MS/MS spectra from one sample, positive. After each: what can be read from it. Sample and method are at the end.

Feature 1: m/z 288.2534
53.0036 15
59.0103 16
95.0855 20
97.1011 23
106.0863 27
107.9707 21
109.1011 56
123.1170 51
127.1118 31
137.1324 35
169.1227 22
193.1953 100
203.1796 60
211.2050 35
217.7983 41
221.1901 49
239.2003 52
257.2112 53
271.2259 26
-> Ion formula C16H34NO3+; adduct and structure open. Confidence 1.00. RT = 1326 s

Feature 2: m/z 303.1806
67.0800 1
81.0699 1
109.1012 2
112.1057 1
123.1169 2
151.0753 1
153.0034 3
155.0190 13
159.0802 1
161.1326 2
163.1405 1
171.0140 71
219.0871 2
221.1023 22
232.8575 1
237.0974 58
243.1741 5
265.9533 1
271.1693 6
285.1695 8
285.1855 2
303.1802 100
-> No confident match or formula. RT = 1326 s

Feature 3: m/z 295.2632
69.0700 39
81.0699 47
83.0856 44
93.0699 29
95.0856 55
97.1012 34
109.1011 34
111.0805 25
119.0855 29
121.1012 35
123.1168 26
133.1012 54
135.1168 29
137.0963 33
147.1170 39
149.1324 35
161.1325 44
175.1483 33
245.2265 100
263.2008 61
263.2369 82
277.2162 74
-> Assigned ions: 263.2369 C18H31O+, 245.2265 C18H29+, 133.1012 C10H13+, 95.0856 C7H11+, 83.0856 C6H11+, 81.0699 C6H9+. Ion formula C19H35O2+; adduct and structure open. Confidence 0.99. RT = 1328 s

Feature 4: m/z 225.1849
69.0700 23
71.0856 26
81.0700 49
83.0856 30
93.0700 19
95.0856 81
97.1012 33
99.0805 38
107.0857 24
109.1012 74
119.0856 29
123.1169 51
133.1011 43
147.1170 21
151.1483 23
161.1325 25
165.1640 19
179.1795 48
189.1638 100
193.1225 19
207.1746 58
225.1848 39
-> Fragments: 189.1638 C14H21+, 109.1012 C8H13+, 95.0856 C7H11+. Ion formula C14H25O2+; adduct and structure open. Confidence 1.00. RT = 1329 s

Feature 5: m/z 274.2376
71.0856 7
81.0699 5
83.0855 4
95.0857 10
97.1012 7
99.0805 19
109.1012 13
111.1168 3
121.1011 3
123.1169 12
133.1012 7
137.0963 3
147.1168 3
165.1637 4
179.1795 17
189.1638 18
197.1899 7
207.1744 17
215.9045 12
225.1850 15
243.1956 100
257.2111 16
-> Ion formula C15H32NO3+; adduct and structure open. Confidence 1.00. RT = 1329 s

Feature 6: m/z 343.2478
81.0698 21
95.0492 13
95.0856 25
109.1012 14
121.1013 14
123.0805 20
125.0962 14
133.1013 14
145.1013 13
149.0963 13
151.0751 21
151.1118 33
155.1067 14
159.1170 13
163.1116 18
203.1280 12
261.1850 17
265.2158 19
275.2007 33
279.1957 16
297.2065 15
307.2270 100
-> Assigned ions: 307.2270 C19H31O3+, 275.2007 C18H27O2+, 151.1118 C10H15O+, 151.0751 C9H11O2+, 95.0856 C7H11+, 81.0698 C6H9+. C19H35O5+; most likely C19H34O5 as [M+H]+. No structure assigned. Confidence 0.95. RT = 1332 s

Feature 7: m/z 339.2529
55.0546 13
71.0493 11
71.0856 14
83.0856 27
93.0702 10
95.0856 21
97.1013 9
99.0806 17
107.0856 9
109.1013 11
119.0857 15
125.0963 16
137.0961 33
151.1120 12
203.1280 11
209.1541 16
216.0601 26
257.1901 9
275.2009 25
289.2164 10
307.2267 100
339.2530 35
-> Assigned ions: 307.2267 C19H31O3+, 137.0961 C9H13O+, 83.0856 C6H11+. Ion formula C20H35O4+; adduct and structure open. Confidence 1.00. RT = 1333 s

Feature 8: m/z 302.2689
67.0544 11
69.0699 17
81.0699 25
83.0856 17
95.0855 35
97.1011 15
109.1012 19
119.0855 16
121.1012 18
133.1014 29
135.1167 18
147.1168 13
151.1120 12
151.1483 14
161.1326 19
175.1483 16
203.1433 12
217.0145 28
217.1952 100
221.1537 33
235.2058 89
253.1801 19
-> Fragment formulas: 235.2058 C16H27O+, 217.1952 C16H25+, 133.1014 C10H13+, 109.1012 C8H13+, 95.0855 C7H11+, 81.0699 C6H9+. C17H36NO3+; most likely C17H32O3 as [M+NH4]+. No structure assigned. Confidence 0.99. RT = 1337 s

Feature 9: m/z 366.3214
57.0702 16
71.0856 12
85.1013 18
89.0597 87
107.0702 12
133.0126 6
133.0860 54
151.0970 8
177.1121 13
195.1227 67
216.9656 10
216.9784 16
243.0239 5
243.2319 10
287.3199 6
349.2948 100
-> C19H44NO5+; most likely C19H40O5 as [M+NH4]+. No structure assigned. Class: Organooxygen compounds. Confidence 0.98. RT = 1338 s.
Structure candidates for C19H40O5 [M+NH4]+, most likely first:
- 2-[2-[2-(2-undecoxyethoxy)ethoxy]ethoxy]ethanol, CCCCCCCCCCCOCCOCCOCCOCCO 0.50
- 2-[2-[2-[2-(9-methyldecoxy)ethoxy]ethoxy]ethoxy]ethanol, CC(C)CCCCCCCCOCCOCCOCCOCCO 0.04
- not listed 0.46

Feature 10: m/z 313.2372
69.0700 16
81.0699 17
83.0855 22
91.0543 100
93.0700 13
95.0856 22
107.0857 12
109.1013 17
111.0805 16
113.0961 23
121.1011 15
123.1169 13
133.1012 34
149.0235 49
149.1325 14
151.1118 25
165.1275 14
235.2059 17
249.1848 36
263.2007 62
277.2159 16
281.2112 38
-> Ion formula C18H33O4+; adduct and structure open. Confidence 1.00. RT = 1339 s

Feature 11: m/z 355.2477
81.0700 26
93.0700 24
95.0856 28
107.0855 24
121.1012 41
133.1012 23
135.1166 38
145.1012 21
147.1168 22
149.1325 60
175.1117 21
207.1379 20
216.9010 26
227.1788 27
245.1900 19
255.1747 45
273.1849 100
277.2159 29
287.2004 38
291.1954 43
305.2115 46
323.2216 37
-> C20H35O5+; most likely C20H34O5 as [M+H]+. No structure assigned. Confidence 0.97. RT = 1340 s

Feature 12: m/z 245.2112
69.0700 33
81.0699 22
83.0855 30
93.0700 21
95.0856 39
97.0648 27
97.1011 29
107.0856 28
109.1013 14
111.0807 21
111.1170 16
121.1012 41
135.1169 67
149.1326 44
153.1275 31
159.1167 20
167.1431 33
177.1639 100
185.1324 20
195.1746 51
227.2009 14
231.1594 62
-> Fragment formulas: 195.1746 C13H23O+, 177.1639 C13H21+, 149.1326 C11H17+. C14H29O3+; most likely C14H28O3 as [M+H]+. No structure assigned. Confidence 0.98. RT = 1346 s

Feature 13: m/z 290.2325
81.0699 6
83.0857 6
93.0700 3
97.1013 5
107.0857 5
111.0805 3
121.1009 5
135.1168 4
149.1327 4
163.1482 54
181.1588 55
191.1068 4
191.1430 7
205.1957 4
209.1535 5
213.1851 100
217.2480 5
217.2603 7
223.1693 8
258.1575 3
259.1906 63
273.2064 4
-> Main product ions: 259.1906 C14H27O4+, 213.1851 C13H25O2+, 181.1588 C12H21O+, 163.1482 C12H19+. Ion formula C15H32NO4+; adduct and structure open. Class: Fatty Acyls. Confidence 1.00. RT = 1347 s

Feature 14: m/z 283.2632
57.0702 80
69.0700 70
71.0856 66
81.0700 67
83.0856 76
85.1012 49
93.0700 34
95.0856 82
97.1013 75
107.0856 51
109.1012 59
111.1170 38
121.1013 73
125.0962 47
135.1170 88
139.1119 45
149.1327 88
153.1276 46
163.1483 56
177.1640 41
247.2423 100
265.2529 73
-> Assigned ions: 247.2423 C18H31+, 149.1327 C11H17+, 135.1170 C10H15+. Ion formula C18H35O2+; adduct and structure open. Confidence 1.00. RT = 1347 s

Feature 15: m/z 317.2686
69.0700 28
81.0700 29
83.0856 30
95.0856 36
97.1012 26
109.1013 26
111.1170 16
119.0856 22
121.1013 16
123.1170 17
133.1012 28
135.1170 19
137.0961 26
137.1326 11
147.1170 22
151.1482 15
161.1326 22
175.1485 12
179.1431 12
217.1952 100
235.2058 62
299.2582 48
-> C18H37O4+; most likely C18H36O4 as [M+H]+. No structure assigned. Class: Fatty Acyls. Confidence 0.99. RT = 1352 s

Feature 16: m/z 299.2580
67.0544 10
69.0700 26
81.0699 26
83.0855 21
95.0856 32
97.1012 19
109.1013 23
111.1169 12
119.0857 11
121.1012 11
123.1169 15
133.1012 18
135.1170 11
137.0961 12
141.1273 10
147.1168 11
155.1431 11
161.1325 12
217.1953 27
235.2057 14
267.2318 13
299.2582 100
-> Ion formula C18H35O3+; adduct and structure open. Confidence 1.00. RT = 1353 s

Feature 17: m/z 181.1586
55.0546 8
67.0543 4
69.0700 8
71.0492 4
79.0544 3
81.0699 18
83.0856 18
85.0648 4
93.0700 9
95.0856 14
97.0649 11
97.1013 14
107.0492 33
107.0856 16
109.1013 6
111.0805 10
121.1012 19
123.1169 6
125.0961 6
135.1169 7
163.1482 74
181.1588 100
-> Assigned ions: 163.1482 C12H19+, 121.1012 C9H13+, 107.0856 C8H11+, 97.1013 C7H13+, 83.0856 C6H11+, 81.0699 C6H9+. Ion formula C12H21O+; adduct and structure open. Confidence 1.00. RT = 1356 s

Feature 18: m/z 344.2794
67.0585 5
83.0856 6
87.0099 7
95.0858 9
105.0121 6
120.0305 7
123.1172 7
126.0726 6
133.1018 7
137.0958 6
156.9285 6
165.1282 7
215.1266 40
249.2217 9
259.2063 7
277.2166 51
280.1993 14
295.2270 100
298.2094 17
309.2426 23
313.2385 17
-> Fragments: 295.2270 C18H31O3+, 277.2166 C18H29O2+. C19H38NO4+; most likely C19H34O4 as [M+NH4]+. No structure assigned. Confidence 0.99. RT = 1356 s

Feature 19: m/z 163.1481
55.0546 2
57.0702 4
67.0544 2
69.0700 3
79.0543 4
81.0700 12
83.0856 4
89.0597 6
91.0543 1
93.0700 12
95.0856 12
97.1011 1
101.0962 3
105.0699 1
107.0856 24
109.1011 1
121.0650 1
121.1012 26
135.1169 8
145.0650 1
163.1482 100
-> Ion formula C12H19+; adduct and structure open. Confidence 1.00. RT = 1357 s

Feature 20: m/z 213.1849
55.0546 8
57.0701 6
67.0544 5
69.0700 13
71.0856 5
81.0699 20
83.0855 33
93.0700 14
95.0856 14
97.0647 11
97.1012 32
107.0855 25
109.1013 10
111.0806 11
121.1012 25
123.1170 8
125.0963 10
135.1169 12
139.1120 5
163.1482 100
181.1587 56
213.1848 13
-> Ion formula C13H25O2+; adduct and structure open. Confidence 1.00. RT = 1358 s

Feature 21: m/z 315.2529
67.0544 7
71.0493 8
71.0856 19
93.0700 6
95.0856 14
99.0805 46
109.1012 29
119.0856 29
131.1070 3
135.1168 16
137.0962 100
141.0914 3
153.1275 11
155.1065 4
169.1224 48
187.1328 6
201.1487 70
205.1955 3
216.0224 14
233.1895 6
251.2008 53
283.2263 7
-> C18H35O4+; most likely C18H34O4 as [M+H]+. No structure assigned. Confidence 0.97. RT = 1360 s

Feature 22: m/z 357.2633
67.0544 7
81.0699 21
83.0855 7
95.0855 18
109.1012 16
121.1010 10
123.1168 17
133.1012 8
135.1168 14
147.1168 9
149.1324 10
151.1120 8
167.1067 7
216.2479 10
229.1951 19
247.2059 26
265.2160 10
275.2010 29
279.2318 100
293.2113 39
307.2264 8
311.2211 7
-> Assigned ions: 293.2113 C18H29O3+, 279.2318 C18H31O2+, 275.2010 C18H27O2+, 247.2059 C17H27O+, 229.1951 C17H25+, 81.0699 C6H9+. C20H37O5+; most likely C20H36O5 as [M+H]+. No structure assigned. Confidence 0.92. RT = 1361 s

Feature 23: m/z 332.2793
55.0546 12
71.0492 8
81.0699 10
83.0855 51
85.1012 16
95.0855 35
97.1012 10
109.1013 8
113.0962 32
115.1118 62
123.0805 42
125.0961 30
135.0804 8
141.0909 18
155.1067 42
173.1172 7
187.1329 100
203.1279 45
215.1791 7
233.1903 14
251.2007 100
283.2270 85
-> Fragments: 283.2270 C17H31O3+, 251.2007 C16H27O2+, 187.1329 C10H19O3+. C18H38NO4+; most likely C18H34O4 as [M+NH4]+. No structure assigned. Confidence 0.91. RT = 1365 s

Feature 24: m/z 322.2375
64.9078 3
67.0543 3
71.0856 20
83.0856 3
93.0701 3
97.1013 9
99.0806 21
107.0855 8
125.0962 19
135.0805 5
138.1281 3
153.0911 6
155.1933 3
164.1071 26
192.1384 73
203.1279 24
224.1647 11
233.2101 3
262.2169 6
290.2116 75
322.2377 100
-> C19H32NO3+; most likely C19H31NO3 as [M+H]+. No structure assigned. Confidence 0.99. RT = 1365 s

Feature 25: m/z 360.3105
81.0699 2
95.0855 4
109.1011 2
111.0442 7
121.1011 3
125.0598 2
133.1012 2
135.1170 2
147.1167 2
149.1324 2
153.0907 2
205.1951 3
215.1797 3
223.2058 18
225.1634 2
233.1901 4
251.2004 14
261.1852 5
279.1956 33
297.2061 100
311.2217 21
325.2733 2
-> Unknown. RT = 1371 s

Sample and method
Source given for the study: environmental samples
Study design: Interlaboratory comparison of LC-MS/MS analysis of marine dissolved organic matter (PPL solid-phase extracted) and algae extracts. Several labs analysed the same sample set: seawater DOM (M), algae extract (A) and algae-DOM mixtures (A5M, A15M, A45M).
Sample metadata: extract: PPL solid-phase extraction; method: laboratory 24; material: algae extract 45% in marine DOM
Project: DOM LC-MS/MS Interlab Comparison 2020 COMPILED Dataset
